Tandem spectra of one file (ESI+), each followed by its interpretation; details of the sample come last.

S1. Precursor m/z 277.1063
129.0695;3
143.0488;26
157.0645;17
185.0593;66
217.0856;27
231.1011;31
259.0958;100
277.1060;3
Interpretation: Likely formula C15H16O5 ([M+H]+, ion C15H17O5+). Estimated probability 0.88. Observed at 2.5 min.
Peaks: 277.1060: C15H17O5+ precursor | 259.0958: C15H15O4+ loss of H2O | 231.1011: C14H15O3+ loss of CH2O2 | 217.0856: C13H13O3+ loss of C2H4O2 | 185.0593: C12H9O2+ loss of C3H8O3 | 157.0645: C11H9O+ | 143.0488: C10H7O+

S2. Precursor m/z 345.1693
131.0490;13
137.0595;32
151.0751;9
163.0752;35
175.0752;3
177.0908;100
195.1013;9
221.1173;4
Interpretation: Likely formula C20H24O5 ([M+H]+, ion C20H25O5+). Estimated probability 0.94. Observed at 2.5 min.
Peaks: 195.1013: C11H15O3+ | 177.0908: C11H13O2+ | 163.0752: C10H11O2+ | 151.0751: C9H11O2+ | 137.0595: C8H9O2+ | 131.0490: C9H7O+

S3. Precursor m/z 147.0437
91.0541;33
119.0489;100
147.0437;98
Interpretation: Composition C9H7O2+; not identified further. Estimated probability 1.00. Observed at 2.1 min.
Peaks: 147.0437: C9H7O2+ precursor | 119.0489: C8H7O+ loss of CO | 91.0541: C7H7+ loss of C2O2

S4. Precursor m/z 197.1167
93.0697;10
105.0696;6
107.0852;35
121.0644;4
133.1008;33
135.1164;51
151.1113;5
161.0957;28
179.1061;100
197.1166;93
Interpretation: C11H16O3, seen as [M+H]+. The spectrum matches Loliolide, CC1(C)CC(O)CC2(C)OC(=O)C=C12 (MSI level 2). Observed at 2.3 min.
Peaks: 197.1166: C11H17O3+ precursor | 179.1061: C11H15O2+ loss of H2O | 161.0957: C11H13O+ loss of 2 H2O | 151.1113: C10H15O+ loss of CH2O2 | 135.1164: C10H15+ loss of CH2O3 | 133.1008: C10H13+ loss of CH2O2 + H2O | 121.0644: C8H9O+ loss of C3H8O2 | 107.0852: C8H11+ loss of C3H6O3 | 105.0696: C8H9+ loss of C3H8O3 | 93.0697: C7H9+

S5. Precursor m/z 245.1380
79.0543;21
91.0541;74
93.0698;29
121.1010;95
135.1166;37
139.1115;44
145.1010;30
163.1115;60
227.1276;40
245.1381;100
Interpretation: Composition C12H21O5+; not identified further. Estimated probability 1.00. Observed at 2.6 min.
Peaks: 245.1381: C12H21O5+ precursor | 227.1276: C12H19O4+ loss of H2O | 163.1115: C11H15O+ loss of CH6O4 | 145.1010: C11H13+ | 139.1115: C9H15O+ | 135.1166: C10H15+ | 121.1010: C9H13+ | 93.0698: C7H9+ | 91.0541: C7H7+ | 79.0543: C6H7+

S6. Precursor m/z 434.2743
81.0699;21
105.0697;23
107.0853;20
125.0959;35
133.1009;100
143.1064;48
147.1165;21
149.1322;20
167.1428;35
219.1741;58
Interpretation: Likely formula C21H36O8 ([M+NH4]+, ion C21H40NO8+). Estimated probability 0.99. Observed at 2.7 min.
Peaks: 219.1741: C15H23O+ | 167.1428: C11H19O+ | 149.1322: C11H17+ | 147.1165: C11H15+ | 143.1064: C8H15O2+ | 133.1009: C10H13+ | 125.0959: C8H13O+ | 107.0853: C8H11+ | 105.0697: C8H9+ | 81.0699: C6H9+

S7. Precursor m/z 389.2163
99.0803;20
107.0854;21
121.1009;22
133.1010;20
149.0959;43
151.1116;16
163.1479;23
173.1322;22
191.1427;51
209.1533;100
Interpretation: Likely formula C19H32O8 ([M+H]+, ion C19H33O8+). Likely class: Fatty Acyls. Estimated probability 0.97. Observed at 2.1 min.
Peaks: 209.1533: C13H21O2+ | 191.1427: C13H19O+ | 173.1322: C13H17+ | 163.1479: C12H19+ | 151.1116: C10H15O+ | 149.0959: C10H13O+ | 133.1010: C10H13+ | 121.1009: C9H13+ | 107.0854: C8H11+ | 99.0803: C6H11O+

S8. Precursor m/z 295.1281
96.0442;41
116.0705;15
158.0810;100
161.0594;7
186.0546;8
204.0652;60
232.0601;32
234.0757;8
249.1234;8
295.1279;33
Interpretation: Composition C14H19N2O5+; not identified further. Estimated probability 0.98. Observed at 2.1 min.
Peaks: 295.1279: C14H19N2O5+ precursor | 249.1234: C13H17N2O3+ loss of CH2O2 | 234.0757: C12H12NO4+ loss of C2H7NO | 232.0601: C12H10NO4+ loss of C2H9NO | 204.0652: C11H10NO3+ loss of C3H9NO2 | 186.0546: C11H8NO2+ | 161.0594: C10H9O2+ | 158.0810: C7H12NO3+ | 116.0705: C5H10NO2+ | 96.0442: C5H6NO+

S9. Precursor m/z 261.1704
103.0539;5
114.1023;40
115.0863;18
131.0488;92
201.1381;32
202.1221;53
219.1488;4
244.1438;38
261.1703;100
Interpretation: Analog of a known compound (C=CC(=O)NCCCCN=C(N)N); mass difference +76.0313, +C6H4. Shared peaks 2, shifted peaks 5. Likely C14H20N4O, observed as [M+H]+. The formula is firmer than the structure. Observed at 2.3 min.
Peaks: 261.1703: C14H21N4O+ precursor | 244.1438: C14H18N3O+ loss of NH3 | 219.1488: C13H19N2O+ loss of CH2N2 | 202.1221: C13H16NO+ loss of CH5N3 | 201.1381: C13H17N2+ loss of CH4N2O | 131.0488: C9H7O+ | 115.0863: C5H11N2O+ | 114.1023: C5H12N3+

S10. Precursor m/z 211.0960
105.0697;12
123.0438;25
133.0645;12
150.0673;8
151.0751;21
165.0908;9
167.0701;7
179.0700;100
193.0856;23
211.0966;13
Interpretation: Composition C11H15O4+; not identified further. Estimated probability 1.00. Observed at 2.5 min.
Peaks: 211.0966: C11H15O4+ precursor | 193.0856: C11H13O3+ loss of H2O | 179.0700: C10H11O3+ loss of CH4O | 167.0701: C9H11O3+ loss of C2H4O | 165.0908: C10H13O2+ loss of CH2O2 | 151.0751: C9H11O2+ loss of C2H4O2 | 133.0645: C9H9O+ loss of C2H6O3 | 123.0438: C7H7O2+ loss of C4H8O2 | 105.0697: C8H9+

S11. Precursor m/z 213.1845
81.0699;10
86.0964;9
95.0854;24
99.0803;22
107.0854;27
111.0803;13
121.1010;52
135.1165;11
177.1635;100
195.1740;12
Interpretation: Composition C13H25O2+; not identified further. Estimated probability 1.00. Observed at 2.4 min.
Peaks: 195.1740: C13H23O+ loss of H2O | 177.1635: C13H21+ loss of 2 H2O | 135.1165: C10H15+ loss of C3H10O2 | 111.0803: C7H11O+ | 107.0854: C8H11+ | 99.0803: C6H11O+ | 95.0854: C7H11+ | 81.0699: C6H9+

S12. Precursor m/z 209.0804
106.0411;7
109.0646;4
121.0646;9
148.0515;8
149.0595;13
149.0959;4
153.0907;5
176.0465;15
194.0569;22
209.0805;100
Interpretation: Composition C11H13O4+; not identified further. Estimated probability 1.00. Observed at 2.2 min.
Peaks: 209.0805: C11H13O4+ precursor | 194.0569: C10H10O4+• | 176.0465: C10H8O3+• | 153.0907: C9H13O2+ loss of C2O2 | 149.0595: C9H9O2+ loss of C2H4O2 | 148.0515: C9H8O2+• | 121.0646: C8H9O+ loss of C3H4O3 | 109.0646: C7H9O+ | 106.0411: C7H6O+•

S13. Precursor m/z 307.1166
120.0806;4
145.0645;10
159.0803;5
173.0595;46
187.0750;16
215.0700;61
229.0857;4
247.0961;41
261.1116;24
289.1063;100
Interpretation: Composition C16H19O6+; not identified further. Estimated probability 0.98. Observed at 2.6 min.
Peaks: 289.1063: C16H17O5+ loss of H2O | 261.1116: C15H17O4+ loss of CH2O2 | 247.0961: C14H15O4+ loss of C2H4O2 | 215.0700: C13H11O3+ loss of C3H8O3 | 187.0750: C12H11O2+ | 173.0595: C11H9O2+ | 159.0803: C11H11O+ | 145.0645: C10H9O+

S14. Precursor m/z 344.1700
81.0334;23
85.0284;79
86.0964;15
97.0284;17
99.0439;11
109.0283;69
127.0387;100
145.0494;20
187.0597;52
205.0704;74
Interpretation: Composition C16H26NO7+; not identified further. Estimated probability 1.00. Observed at 2.7 min.
Peaks: 205.0704: C8H13O6+ | 187.0597: C8H11O5+ | 145.0494: C6H9O4+ | 127.0387: C6H7O3+ | 109.0283: C6H5O2+ | 99.0439: C5H7O2+ | 97.0284: C5H5O2+ | 85.0284: C4H5O2+ | 81.0334: C5H5O+

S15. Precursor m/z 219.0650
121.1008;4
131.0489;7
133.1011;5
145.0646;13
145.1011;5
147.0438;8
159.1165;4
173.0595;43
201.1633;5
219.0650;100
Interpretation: Composition C12H11O4+; not identified further. Estimated probability 1.00. Observed at 2.6 min.
Peaks: 219.0650: C12H11O4+ precursor | 173.0595: C11H9O2+ loss of CH2O2 | 147.0438: C9H7O2+ loss of C3H4O2 | 145.0646: C10H9O+ loss of C2H2O3 | 131.0489: C9H7O+ loss of C3H4O3

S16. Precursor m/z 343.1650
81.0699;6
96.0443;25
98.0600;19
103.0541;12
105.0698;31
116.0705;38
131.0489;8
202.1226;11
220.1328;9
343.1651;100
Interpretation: Composition C19H23N2O4+; not identified further. Estimated probability 0.96. Observed at 2.7 min.
Peaks: 343.1651: C19H23N2O4+ precursor | 220.1328: C13H18NO2+ | 202.1226: C13H16NO+ | 131.0489: C9H7O+ | 116.0705: C5H10NO2+ | 105.0698: C8H9+ | 103.0541: C8H7+ | 98.0600: C5H8NO+ | 96.0443: C5H6NO+ | 81.0699: C6H9+

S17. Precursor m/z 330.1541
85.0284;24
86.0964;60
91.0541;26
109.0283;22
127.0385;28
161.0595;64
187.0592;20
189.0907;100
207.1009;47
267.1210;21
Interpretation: Composition C15H24NO7+; not identified further. Estimated probability 0.93. Observed at 2.5 min.
Peaks: 207.1009: C12H15O3+ | 189.0907: C12H13O2+ | 187.0592: C8H11O5+ | 161.0595: C10H9O2+ | 127.0385: C6H7O3+ | 109.0283: C6H5O2+ | 91.0541: C7H7+ | 85.0284: C4H5O2+

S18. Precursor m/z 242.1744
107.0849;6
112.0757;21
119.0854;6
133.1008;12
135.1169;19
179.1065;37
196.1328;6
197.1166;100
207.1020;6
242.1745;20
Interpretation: Composition C13H24NO3+; not identified further. Estimated probability 1.00. Observed at 2.3 min.
Peaks: 242.1745: C13H24NO3+ precursor | 197.1166: C11H17O3+ loss of C2H7N | 196.1328: C11H18NO2+ loss of C2H6O | 179.1065: C11H15O2+ loss of C2H9NO | 135.1169: C10H15+ | 133.1008: C10H13+ | 119.0854: C9H11+ | 107.0849: C8H11+

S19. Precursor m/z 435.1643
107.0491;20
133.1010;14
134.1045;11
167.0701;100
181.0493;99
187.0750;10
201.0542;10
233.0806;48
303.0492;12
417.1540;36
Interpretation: Likely formula C22H26O9 ([M+H]+, ion C22H27O9+). Estimated probability 0.96. Observed at 2.7 min.
Candidates for C22H26O9 [M+H]+, with the chance of each: Ciwujiatone, COc1cc(C(=O)C2COC(c3cc(OC)c(O)c(OC)c3)C2CO)cc(OC)c1O (45%) | COc1cc(C2OCC3C2COC3(O)c2cc(OC)c(O)c(OC)c2)cc(OC)c1O (in silico) (3%) | other (52%)
Peaks: 417.1540: C22H25O8+ loss of H2O | 303.0492: C15H11O7+ | 233.0806: C13H13O4+ | 201.0542: C12H9O3+ | 187.0750: C12H11O2+ | 181.0493: C9H9O4+ | 167.0701: C9H11O3+ | 133.1010: C10H13+ | 107.0491: C7H7O+

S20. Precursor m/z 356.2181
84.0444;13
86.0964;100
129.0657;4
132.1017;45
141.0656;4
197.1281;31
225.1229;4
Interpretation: Composition C17H30N3O5+; not identified further. Estimated probability 1.00. Observed at 2.6 min.
Peaks: 197.1281: C10H17N2O2+ | 132.1017: C6H14NO2+ | 129.0657: C5H9N2O2+ | 86.0964: C5H12N+ | 84.0444: C4H6NO+

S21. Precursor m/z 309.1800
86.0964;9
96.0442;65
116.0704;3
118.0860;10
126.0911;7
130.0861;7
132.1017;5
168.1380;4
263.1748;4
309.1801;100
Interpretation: Tentative composition C16H25N2O4+. Estimated probability 0.69. Observed at 2.5 min.
Peaks: 309.1801: C16H25N2O4+ precursor | 263.1748: C15H23N2O2+ loss of CH2O2 | 168.1380: C10H18NO+ | 132.1017: C6H14NO2+ | 130.0861: C6H12NO2+ | 126.0911: C7H12NO+ | 118.0860: C5H12NO2+ | 116.0704: C5H10NO2+ | 96.0442: C5H6NO+ | 86.0964: C5H12N+

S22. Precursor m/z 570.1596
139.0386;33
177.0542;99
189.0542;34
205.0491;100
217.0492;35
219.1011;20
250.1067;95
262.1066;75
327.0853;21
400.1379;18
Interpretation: Tentative: Purines V-VIII gallate (C28H27NO12, [M+H]+), CCN1C(=O)CCC1c1c(O)cc(O)c2c1OC(c1cc(O)c(O)c(O)c1)C(OC(=O)c1cc(O)c(O)c(O)c1)C2, or a close isomer. Observed at 2.3 min.
Peaks: 400.1379: C21H22NO7+ | 327.0853: C18H15O6+ | 262.1066: C14H16NO4+ | 250.1067: C13H16NO4+ | 217.0492: C12H9O4+ | 205.0491: C11H9O4+ | 189.0542: C11H9O3+ | 177.0542: C10H9O3+ | 139.0386: C7H7O3+

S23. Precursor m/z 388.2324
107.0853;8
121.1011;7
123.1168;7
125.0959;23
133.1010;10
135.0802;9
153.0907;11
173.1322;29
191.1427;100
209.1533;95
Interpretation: Composition C19H34NO7+; not identified further. Estimated probability 1.00. Observed at 2.5 min.
Peaks: 209.1533: C13H21O2+ | 191.1427: C13H19O+ | 173.1322: C13H17+ | 153.0907: C9H13O2+ | 135.0802: C9H11O+ | 133.1010: C10H13+ | 125.0959: C8H13O+ | 123.1168: C9H15+ | 121.1011: C9H13+ | 107.0853: C8H11+

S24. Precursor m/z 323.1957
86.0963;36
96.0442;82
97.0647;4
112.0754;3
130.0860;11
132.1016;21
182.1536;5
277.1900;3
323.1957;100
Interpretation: Composition C17H27N2O4+; not identified further. Estimated probability 0.98. Observed at 2.3 min.
Peaks: 323.1957: C17H27N2O4+ precursor | 182.1536: C11H20NO+ | 132.1016: C6H14NO2+ | 130.0860: C6H12NO2+ | 112.0754: C6H10NO+ | 97.0647: C6H9O+ | 96.0442: C5H6NO+ | 86.0963: C5H12N+

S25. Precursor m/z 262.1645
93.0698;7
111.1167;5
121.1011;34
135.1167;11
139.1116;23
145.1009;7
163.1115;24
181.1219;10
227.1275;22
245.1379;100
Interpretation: Composition C12H24NO5+; not identified further. Estimated probability 1.00. Observed at 2.6 min.
Peaks: 245.1379: C12H21O5+ loss of NH3 | 227.1275: C12H19O4+ loss of H2O + NH3 | 181.1219: C11H17O2+ loss of CH7NO3 | 163.1115: C11H15O+ loss of CH9NO4 | 145.1009: C11H13+ | 139.1116: C9H15O+ | 135.1167: C10H15+ | 121.1011: C9H13+ | 111.1167: C8H15+ | 93.0698: C7H9+

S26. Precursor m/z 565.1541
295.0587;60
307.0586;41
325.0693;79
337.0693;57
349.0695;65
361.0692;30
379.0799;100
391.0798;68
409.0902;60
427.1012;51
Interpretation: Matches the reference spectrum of Isoschaftoside. Formula C26H28O14, ion [M+H]+, structure O=c1cc(-c2ccc(O)cc2)oc2c(C3OC(CO)C(O)C(O)C3O)c(O)c(C3OCC(O)C(O)C3O)c(O)c12. Ambiguous: Schaftoside (O=c1cc(-c2ccc(O)cc2)oc2c(C3OCC(O)C(O)C3O)c(O)c(C3OC(CO)C(O)C(O)C3O)c(O)c12) fits too. Observed at 2.1 min.
Peaks: 427.1012: C22H19O9+ | 337.0693: C19H13O6+ | 325.0693: C18H13O6+ | 307.0586: C18H11O5+ | 295.0587: C17H11O5+

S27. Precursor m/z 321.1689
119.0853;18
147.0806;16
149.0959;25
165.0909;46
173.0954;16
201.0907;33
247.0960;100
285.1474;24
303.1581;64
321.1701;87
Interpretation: Likely formula C18H24O5 ([M+H]+, ion C18H25O5+). Estimated probability 0.82. Observed at 2.6 min.
Candidates for C18H24O5 [M+H]+, with the chance of each: CC(=O)C1=C(O)C(CC=C(C)C)=C(O)C(O)(CC=C(C)C)C1=O (15%) | Cc1c(C)c2c(c(C)c1OC(=O)CCC(=O)O)CCC(C)(C)O2 (3%) | other (82%)
Peaks: 321.1701: C18H25O5+ precursor | 303.1581: C18H23O4+ loss of H2O | 285.1474: C18H21O3+ loss of 2 H2O | 247.0960: C14H15O4+ loss of C4H10O | 201.0907: C13H13O2+ | 173.0954: C12H13O+ | 165.0909: C10H13O2+ | 149.0959: C10H13O+ | 147.0806: C10H11O+ | 119.0853: C9H11+

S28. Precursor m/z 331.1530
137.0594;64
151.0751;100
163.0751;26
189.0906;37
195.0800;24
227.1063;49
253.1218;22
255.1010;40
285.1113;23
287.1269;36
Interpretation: Composition C19H23O5+; not identified further. Estimated probability 1.00. Observed at 2.3 min.
Peaks: 287.1269: C17H19O4+ loss of C2H4O | 285.1113: C17H17O4+ loss of C2H6O | 255.1010: C16H15O3+ loss of C3H8O2 | 253.1218: C17H17O2+ loss of C2H6O3 | 227.1063: C15H15O2+ | 195.0800: C14H11O+ | 189.0906: C12H13O2+ | 163.0751: C10H11O2+ | 151.0751: C9H11O2+ | 137.0594: C8H9O2+

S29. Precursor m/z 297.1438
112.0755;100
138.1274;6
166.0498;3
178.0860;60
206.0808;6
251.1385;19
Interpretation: Composition C14H21N2O5+; not identified further. Estimated probability 0.96. Observed at 2.5 min.
Peaks: 251.1385: C13H19N2O3+ loss of CH2O2 | 206.0808: C11H12NO3+ loss of C3H9NO2 | 178.0860: C10H12NO2+ | 138.1274: C9H16N+ | 112.0755: C6H10NO+

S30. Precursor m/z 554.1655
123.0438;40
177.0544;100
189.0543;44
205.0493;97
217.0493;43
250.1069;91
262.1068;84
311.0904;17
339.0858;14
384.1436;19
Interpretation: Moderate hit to Purines I-IV gallate, c1(C(=O)OC2Cc3c(O)cc(O)c(C4CCC(=O)N4CC)c3OC2c2ccc(O)c(O)c2)cc(O)c(O)c(O)c1; C28H27NO11 as [M+H]+. The formula is firmer than the structure. Observed at 2.5 min.
Peaks: 384.1436: C21H22NO6+ | 262.1068: C14H16NO4+ | 250.1069: C13H16NO4+ | 205.0493: C11H9O4+ | 189.0543: C11H9O3+ | 177.0544: C10H9O3+ | 123.0438: C7H7O2+

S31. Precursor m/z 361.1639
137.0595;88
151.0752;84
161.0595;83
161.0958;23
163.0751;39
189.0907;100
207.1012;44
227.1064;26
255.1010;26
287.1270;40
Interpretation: Composition C20H25O6+; not identified further. Estimated probability 1.00. Observed at 2.4 min.
Peaks: 287.1270: C17H19O4+ loss of C3H6O2 | 255.1010: C16H15O3+ | 227.1064: C15H15O2+ | 207.1012: C12H15O3+ | 189.0907: C12H13O2+ | 163.0751: C10H11O2+ | 161.0958: C11H13O+ | 161.0595: C10H9O2+ | 151.0752: C9H11O2+ | 137.0595: C8H9O2+

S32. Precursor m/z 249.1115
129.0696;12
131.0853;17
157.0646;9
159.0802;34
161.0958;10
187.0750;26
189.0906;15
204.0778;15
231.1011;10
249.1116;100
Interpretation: Composition C14H17O4+; not identified further. Estimated probability 1.00. Observed at 2.3 min.
Peaks: 249.1116: C14H17O4+ precursor | 231.1011: C14H15O3+ loss of H2O | 204.0778: C12H12O3+• | 189.0906: C12H13O2+ loss of C2H4O2 | 187.0750: C12H11O2+ loss of C2H6O2 | 161.0958: C11H13O+ loss of C3H4O3 | 159.0802: C11H11O+ loss of C3H6O3 | 157.0646: C11H9O+ loss of C3H8O3 | 131.0853: C10H11+ | 129.0696: C10H9+

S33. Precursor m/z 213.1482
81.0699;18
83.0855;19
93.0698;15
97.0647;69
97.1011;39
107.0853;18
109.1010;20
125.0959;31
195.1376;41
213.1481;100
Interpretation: Composition C12H21O3+; not identified further. Estimated probability 1.00. Observed at 2.7 min.
Peaks: 213.1481: C12H21O3+ precursor | 195.1376: C12H19O2+ loss of H2O | 125.0959: C8H13O+ loss of C4H8O2 | 109.1010: C8H13+ | 107.0853: C8H11+ | 97.1011: C7H13+ | 97.0647: C6H9O+ | 93.0698: C7H9+ | 83.0855: C6H11+ | 81.0699: C6H9+

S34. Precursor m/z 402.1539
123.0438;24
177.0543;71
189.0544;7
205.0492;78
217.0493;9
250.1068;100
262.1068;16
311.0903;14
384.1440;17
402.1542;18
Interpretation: C21H23NO7, seen as [M+H]+. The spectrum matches Puerins I-IV, CCN1C(=O)CCC1c1c(O)cc(O)c2c1OC(c1ccc(O)c(O)c1)C(O)C2 (MSI level 2). Observed at 2.2 min.
Peaks: 402.1542: C21H24NO7+ precursor | 384.1440: C21H22NO6+ loss of H2O | 311.0903: C18H15O5+ loss of C3H9NO2 | 262.1068: C14H16NO4+ | 250.1068: C13H16NO4+ | 205.0492: C11H9O4+ | 189.0544: C11H9O3+ | 177.0543: C10H9O3+ | 123.0438: C7H7O2+

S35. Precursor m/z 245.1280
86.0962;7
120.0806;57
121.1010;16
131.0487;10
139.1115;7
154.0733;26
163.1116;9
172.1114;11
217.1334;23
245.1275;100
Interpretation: Composition C14H17N2O2+; not identified further. Estimated probability 1.00. Observed at 2.2 min.
Peaks: 245.1275: C14H17N2O2+ precursor | 217.1334: C13H17N2O+ loss of CO | 172.1114: C12H14N+ loss of C2H3NO2 | 163.1116: C11H15O+ loss of C3H2N2O | 154.0733: C7H10N2O2+• | 131.0487: C9H7O+ | 121.1010: C9H13+ | 120.0806: C8H10N+ | 86.0962: C5H12N+

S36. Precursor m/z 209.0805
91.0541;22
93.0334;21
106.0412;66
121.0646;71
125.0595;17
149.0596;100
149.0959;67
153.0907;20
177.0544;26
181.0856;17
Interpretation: Composition C11H13O4+; not identified further. Estimated probability 1.00. Observed at 2.5 min.
Peaks: 181.0856: C10H13O3+ loss of CO | 177.0544: C10H9O3+ loss of CH4O | 153.0907: C9H13O2+ loss of C2O2 | 149.0596: C9H9O2+ loss of C2H4O2 | 125.0595: C7H9O2+ loss of C4H4O2 | 121.0646: C8H9O+ loss of C3H4O3 | 106.0412: C7H6O+• | 93.0334: C6H5O+ | 91.0541: C7H7+

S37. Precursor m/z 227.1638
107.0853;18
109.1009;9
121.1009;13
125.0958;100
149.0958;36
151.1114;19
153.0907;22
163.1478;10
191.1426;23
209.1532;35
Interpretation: Likely formula C13H22O3 ([M+H]+, ion C13H23O3+). Estimated probability 0.98. Observed at 2.1 min.
Peaks: 209.1532: C13H21O2+ loss of H2O | 191.1426: C13H19O+ loss of 2 H2O | 163.1478: C12H19+ loss of CH2O2 + H2O | 153.0907: C9H13O2+ loss of C4H10O | 151.1114: C10H15O+ loss of C3H8O2 | 149.0958: C10H13O+ loss of C3H10O2 | 125.0958: C8H13O+ | 121.1009: C9H13+ | 109.1009: C8H13+ | 107.0853: C8H11+

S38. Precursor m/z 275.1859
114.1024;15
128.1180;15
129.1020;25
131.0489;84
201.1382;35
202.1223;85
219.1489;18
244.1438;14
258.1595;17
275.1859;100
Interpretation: Likely formula C15H22N4O ([M+H]+, ion C15H23N4O+). Estimated probability 0.92. Observed at 2.4 min.
Candidates for C15H22N4O [M+H]+, with the chance of each: CNC(=N)NCCCCNC(=O)C=Cc1ccccc1 (in silico) (19%) | other (81%)
Peaks: 275.1859: C15H23N4O+ precursor | 258.1595: C15H20N3O+ loss of NH3 | 244.1438: C14H18N3O+ loss of CH5N | 219.1489: C13H19N2O+ loss of C2H4N2 | 202.1223: C13H16NO+ loss of C2H7N3 | 201.1382: C13H17N2+ loss of C2H6N2O | 131.0489: C9H7O+ | 129.1020: C6H13N2O+ | 128.1180: C6H14N3+ | 114.1024: C5H12N3+

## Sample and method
MS platform: Q Exactive
This injection: run type: standard; method: C18 reverse phase, ESI positive, Q Exactive; extract: methanol-water (1:1); material: tea stain extract
Data set: phase2 1000 teeth
Keywords: Teeth, Stains
